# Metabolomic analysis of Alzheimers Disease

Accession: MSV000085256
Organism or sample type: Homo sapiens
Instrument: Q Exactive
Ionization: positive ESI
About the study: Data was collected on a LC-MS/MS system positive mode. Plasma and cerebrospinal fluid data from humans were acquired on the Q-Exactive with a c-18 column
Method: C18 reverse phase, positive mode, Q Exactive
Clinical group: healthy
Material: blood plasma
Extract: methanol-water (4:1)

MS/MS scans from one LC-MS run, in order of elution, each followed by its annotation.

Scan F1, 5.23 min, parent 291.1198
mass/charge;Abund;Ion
291.121;100;precursor
163.075;12;C10H11O2+
227.095;12;
81.070;10;C6H9+
95.086;9;C7H11+
245.106;8;
273.183;7;
273.109;7;
93.070;7;C7H9+
123.117;6;C9H15+
-> Tentative composition C14H20NaO5+.

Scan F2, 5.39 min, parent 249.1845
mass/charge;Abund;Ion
249.185;100;precursor
135.080;87;C9H11O+
175.112;52;C12H15O+
151.075;38;C9H11O2+
147.080;35;C10H11O+
149.096;31;C10H13O+
109.101;26;C8H13+
57.071;25;C4H9+
107.049;23;C7H7O+
69.071;19;C5H9+
-> Ion C16H25O2+, likely [M+H]+ of C16H24O2; structure open.

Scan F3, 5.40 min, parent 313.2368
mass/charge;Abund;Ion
277.216;100;C18H29O2+
121.102;54;C9H13+
313.238;46;precursor
93.070;37;C7H9+
135.117;36;C10H15+
81.070;32;C6H9+
95.086;29;C7H11+
69.071;24;C5H9+
67.055;23;C5H7+
97.101;20;C7H13+
-> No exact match. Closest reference: FA 18:2;O3 ([M+H-H2O]+ 311.2217), shifted by +2.0157 (+H2). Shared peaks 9, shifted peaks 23. That gives C18H33O4+. Probably two more hydrogens (a reduced form); the site is not known. The link is tentative.
